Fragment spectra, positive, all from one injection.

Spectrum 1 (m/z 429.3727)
71.0859 8 C5H11+
81.0703 3
85.1012 3
95.0859 3
109.1009 3
121.1019 3
137.0959 5 C9H13O+
149.0959 12 C10H13O+
149.8889 3
163.1116 20 C11H15O+
165.0912 100 C10H13O2+
175.1122 4
177.0915 13 C11H13O2+
191.1064 12 C12H15O2+
202.9540 3
205.1227 11 C13H17O2+
219.1384 4 C14H19O2+
429.3731 32 precursor
Assignment: The ion is C29H49O2+. Likely class: Prenol lipids. (p = 0.98). Retention time: 879 s.

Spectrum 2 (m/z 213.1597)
95.0684 3
109.0649 3
112.0757 20 C6H10NO+ (C5H11NO lost)
133.9964 4
140.0710 4 C7H10NO2+ (C4H11N lost)
140.9986 3
158.0815 3
168.1021 100 C9H14NO2+ (C2H7N lost)
179.1244 3
188.8665 3
203.1198 3
213.1600 53 precursor
Assignment: Ion C11H21N2O2+, likely [M+H]+ of C11H20N2O2; structure open. (p = 0.96). Retention time: 882 s.

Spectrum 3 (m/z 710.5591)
73.0289 4
79.0544 4
81.0700 7 C6H9+
82.0654 4
91.0543 4
93.0700 6 C7H9+
94.0651 11 C6H8N+
95.0729 5
95.0855 5 C7H11+
96.0808 4 C6H10N+
107.0854 4
119.0856 4
121.1013 6 C9H13+
259.2419 5 C19H31+
262.2530 13 C18H32N+
264.2689 5 C18H34N+
272.2585 4
276.2683 100 C19H34N+
294.2788 5 C19H36NO+
530.4919 20 C35H64NO2+ (C6H12O6 lost)
532.5062 5
548.5035 4
Assignment: The ion is C41H76NO8+. Likely class: Sphingolipids. (p = 0.95). Retention time: 867 s.

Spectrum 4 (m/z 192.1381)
105.0697 46 C8H9+ (C4H9NO lost)
133.0647 88 C9H9O+ (C3H9N lost)
175.8726 3
192.1380 100 precursor
Assignment: The ion is C12H18NO+. (p = 0.98). Retention time: 921 s.

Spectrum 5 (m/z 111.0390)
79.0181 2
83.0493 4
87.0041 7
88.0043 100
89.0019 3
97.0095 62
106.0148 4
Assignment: No confident match or formula. Retention time: 935 s.

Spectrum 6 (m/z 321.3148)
71.0858 14 C5H11+
79.0544 6 C6H7+
81.0701 56 C6H9+
83.0857 56 C6H11+
93.0699 14 C7H9+
95.0491 7 C6H7O+
95.0856 51 C7H11+
97.0649 8 C6H9O+
97.1012 42 C7H13+
107.0857 18 C8H11+
109.1011 38 C8H13+
111.1168 22 C8H15+
121.1010 13 C9H13+
123.1168 19 C9H15+ (C13H26O lost)
135.1170 18 C10H15+ (C12H26O lost)
149.0961 6
149.1328 14 C11H17+ (C11H24O lost)
151.1117 31 C10H15O+ (C12H26 lost)
177.1277 7
275.1988 7
303.3050 22 C22H39+ (H2O lost)
321.3148 100 precursor
Assignment: The ion is C22H41O+. Likely class: Fatty Acyls. (p = 1.00). Retention time: 861 s.

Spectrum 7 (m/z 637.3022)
101.8714 4
165.0115 4
276.0590 5
288.0011 5
370.0815 4 C21H12N3O4+
458.2513 4
459.2226 7 C23H31N4O6+ (C14H10 lost)
473.2356 26 C33H31NO2+•
485.2365 9
485.4413 4
487.2507 4
513.2255 5
559.2710 100 C35H35N4O3+ (C2H6O3 lost)
587.2675 15 C36H35N4O4+ (CH6O2 lost)
619.2926 75 C37H39N4O5+ (H2O lost)
637.3036 20 precursor
Assignment: Ion C37H41N4O6+, likely [M+H]+ of C37H40N4O6; structure open. Likely class: Tetrapyrroles and derivatives. (p = 0.94). Retention time: 898 s.

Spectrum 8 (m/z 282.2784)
71.0858 11 C5H11+
81.0700 27 C6H9+
83.0856 53 C6H11+ (C12H25NO lost)
85.1010 8 C6H13+ (C12H23NO lost)
93.0698 9 C7H9+ (C11H27NO lost)
95.0856 38 C7H11+ (C11H25NO lost)
97.0649 22 C6H9O+ (C12H27N lost)
97.1009 49 C7H13+ (C11H23NO lost)
100.0755 20 C5H10NO+ (C13H26 lost)
107.0856 25 C8H11+ (C10H25NO lost)
109.1012 19 C8H13+ (C10H23NO lost)
111.0806 19 C7H11O+ (C11H25N lost)
111.1167 10 C8H15+ (C10H21NO lost)
114.0913 20 C6H12NO+ (C12H24 lost)
121.1012 16 C9H13+ (C9H23NO lost)
123.1171 10 C9H15+ (C9H21NO lost)
134.0962 10
135.1166 26 C10H15+ (C8H21NO lost)
149.1325 25 C11H17+ (C7H19NO lost)
247.2421 35 C18H31+ (H2O + NH3 lost)
265.2521 31 C18H33O+ (NH3 lost)
282.2789 100 precursor
Assignment: The ion is C18H36NO+. Likely class: Fatty Acyls. May be an in-source fragment. (p = 1.00). Retention time: 862 s.

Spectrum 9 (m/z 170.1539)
72.0809 2
111.1170 15 C8H15+ (C2H5NO lost)
128.1433 100 C8H18N+ (C2H2O lost)
170.1538 44 precursor
Assignment: Ion C10H20NO+, likely [M+H]+ of C10H19NO; structure open. (p = 0.93). Retention time: 919 s.

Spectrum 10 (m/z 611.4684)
79.0544 24 C6H7+
81.0701 97 C6H9+
93.0701 46 C7H9+
95.0855 83 C7H11+
105.0700 38 C8H9+
107.0855 54 C8H11+
109.1012 66 C8H13+
119.0856 40 C9H11+
121.1012 43 C9H13+
123.1172 30 C9H15+
131.0858 36 C10H11+
133.1012 38 C10H13+
135.1170 30 C10H15+
145.1012 25 C11H13+
147.1173 31 C11H15+
149.1329 30 C11H17+
159.1168 40 C12H15+
161.1326 28 C12H17+
173.1328 38 C13H17+
259.2055 26 C18H27O+
335.2574 24 C21H35O3+
611.4650 100 precursor
Assignment: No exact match. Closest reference: DG 36:6 ([M+H]+ 613.4827), shifted by -2.0157 (-H2). (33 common, 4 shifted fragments) Likely C39H62O5, observed as [M+H]+. Likely change: two fewer hydrogens (one more ring or double bond). The link is tentative. Retention time: 866 s.

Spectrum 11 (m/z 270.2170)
86.0964 2
98.0601 11 C5H8NO+ (C9H20N2O lost)
126.0912 7 C7H12NO+ (C7H16N2O lost)
140.1067 10 C8H14NO+ (C6H14N2O lost)
167.1179 3
168.1020 28 C9H14NO2+ (C5H14N2 lost)
207.1494 15 C12H19N2O+ (C2H9NO lost)
225.1377 3
225.1598 100 C12H21N2O2+ (C2H7N lost)
270.2171 73 precursor
Assignment: Ion C14H28N3O2+, likely [M+H]+ of C14H27N3O2; structure open. (p = 0.90). Retention time: 903 s.

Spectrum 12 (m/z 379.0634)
91.0545 2
119.0492 10 C8H7O+
119.0856 2
147.0439 66 C9H7O2+
149.0234 3
169.0265 19 C9H6NaO2+
208.9244 2
215.0156 10 C6H8NaO7+ (C9H8O3 lost)
223.0168 3
233.0268 100 C6H10NaO8+ (C9H6O2 lost)
241.7616 2
247.0186 16
259.0174 2
265.0287 8
353.3355 2
379.0632 36 precursor
Assignment: Coumaroyl + C6H9O8, O=C(C=Cc1ccc(O)cc1)OC(C(=O)O)C(O)C(O)C(O)C(=O)O or a close isomer (C15H16O10, [M+Na]+). (p = 0.90). Retention time: 937 s.
Ranked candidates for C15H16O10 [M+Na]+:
- Coumaroyl + C6H9O8, O=C(C=Cc1ccc(O)cc1)OC(C(=O)O)C(O)C(O)C(O)C(=O)O: 0.33
- not listed: 0.67

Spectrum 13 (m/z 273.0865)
98.9755 8
130.0652 20 C9H8N+ (C5H5NO4 lost)
132.0809 23 C9H10N+ (C5H3NO4 lost)
134.9969 8
142.0652 5 C10H8N+ (C4H5NO4 lost)
159.0918 100 C10H11N2+ (C4H2O4 lost)
169.0758 21 C11H9N2+ (C3H4O4 lost)
170.0600 49 C11H8NO+ (C3H5NO3 lost)
183.0920 5 C12H11N2+ (C2H2O4 lost)
184.0757 29 C12H10NO+ (C2H3NO3 lost)
185.0712 51 C11H9N2O+ (C3H4O3 lost)
187.0866 29 C11H11N2O+ (C3H2O3 lost)
200.0710 17 C12H10NO2+ (C2H3NO2 lost)
201.1024 19 C12H13N2O+ (C2O3 lost)
209.0712 4 C13H9N2O+ (CH2O2 + H2O lost)
227.0817 69 C13H11N2O2+ (CH2O2 lost)
231.0761 12 C12H11N2O3+ (C2H2O lost)
245.0919 93 C13H13N2O3+ (CO lost)
249.9951 5
255.0763 13 C14H11N2O3+ (H2O lost)
268.0059 4
273.0849 18 precursor
Assignment: The ion is C14H13N2O4+. Likely class: Carboxylic acids and derivatives. (p = 0.96). Retention time: 936 s.

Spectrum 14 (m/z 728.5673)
73.0288 10 C3H5O2+
79.0544 7 C6H7+
81.0702 9 C6H9+
82.0652 3
83.0856 3
91.0540 5 C7H7+
93.0699 6 C7H9+
94.0653 15 C6H8N+
95.0730 6
95.0855 7 C7H11+
96.0806 5 C6H10N+
105.0698 6 C8H9+
109.1013 6 C8H13+
119.0855 5 C9H11+
121.1013 6 C9H13+
133.1014 5 C10H13+
262.2528 13 C18H32N+
264.2676 6 C18H34N+
276.2681 100 C19H34N+
294.2776 7
530.4946 23 C35H64NO2+ (C6H14O7 lost)
548.5039 10 C35H66NO3+ (C6H12O6 lost)
Assignment: [M+H]+ of HexCer 35:2;O3, C41H77NO9. (p = 0.91). Retention time: 861 s.

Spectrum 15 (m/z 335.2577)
79.0543 33 C6H7+
81.0701 71 C6H9+
83.0857 19 C6H11+
91.0543 17 C7H7+
93.0698 47 C7H9+
95.0856 71 C7H11+
97.0652 7 C6H9O+
105.0702 18 C8H9+
107.0856 31 C8H11+
109.1014 45 C8H13+
119.0858 20 C9H11+
121.1015 31 C9H13+
123.0806 21 C8H11O+
123.1168 9 C9H15+
131.0857 7 C10H11+
133.1015 8 C10H13+
135.1169 17 C10H15+
145.1014 7 C11H13+ (C10H22O3 lost)
149.1323 7 C11H17+ (C10H18O3 lost)
173.1333 5 C13H17+ (C8H18O3 lost)
261.2211 7 C18H29O+ (C3H6O2 lost)
335.2582 100 precursor
Assignment: The ion is C21H35O3+. (p = 1.00). Retention time: 857 s.

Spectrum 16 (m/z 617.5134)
79.0544 22 C6H7+
81.0700 69 C6H9+
83.0856 25 C6H11+
91.0540 13 C7H7+
93.0698 43 C7H9+
95.0855 64 C7H11+
97.1012 16 C7H13+
105.0698 18 C8H9+
107.0854 25 C8H11+
109.1011 31 C8H13+
119.0855 19 C9H11+
121.1012 31 C9H13+
123.1167 13 C9H15+
131.0855 14 C10H11+
133.1012 17 C10H13+
135.1169 17 C10H15+
282.9790 16
317.1788 17
339.2900 17 C21H39O3+
447.3459 13 C28H47O4+ (C11H22O lost)
599.5020 20 C39H67O4+ (H2O lost)
617.5129 100 precursor
Assignment: Ion formula probably C39H69O5+. (p = 0.70). Retention time: 930 s.

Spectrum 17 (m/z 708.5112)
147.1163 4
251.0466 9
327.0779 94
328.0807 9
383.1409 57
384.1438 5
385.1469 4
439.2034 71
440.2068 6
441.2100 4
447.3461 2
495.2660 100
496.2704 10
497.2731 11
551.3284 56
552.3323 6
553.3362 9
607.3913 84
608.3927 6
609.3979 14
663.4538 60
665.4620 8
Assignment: Unassigned. Retention time: 870 s.

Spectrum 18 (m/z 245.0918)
118.0651 2
130.0650 4 C9H8N+ (C4H5NO3 lost)
132.0808 34 C9H10N+ (C4H3NO3 lost)
142.0651 4
156.0808 3
157.0756 5 C10H9N2+ (C3H4O3 lost)
158.0840 5
159.0918 100 C10H11N2+ (C3H2O3 lost)
160.0756 8 C10H10NO+ (C3H3NO2 lost)
170.0599 4
184.0757 14 C12H10NO+ (CH3NO2 lost)
185.0709 41 C11H9N2O+ (C2H4O2 lost)
188.9977 4
199.0863 2
200.0703 8 C12H10NO2+ (CH3NO lost)
201.1023 11 C12H13N2O+ (CO2 lost)
227.0817 41 C13H11N2O2+ (H2O lost)
245.0923 19 precursor
Assignment: The ion is C13H13N2O3+. (p = 1.00). Retention time: 935 s.

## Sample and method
Source: Solanum lycopersicum
Acquired on: Q Exactive
Extract: methanol-water (1:1)
Material: Seedling
Time: 3 days post planting
Method: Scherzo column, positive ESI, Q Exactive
Dataset: Tomato Endophyte Positive Mode
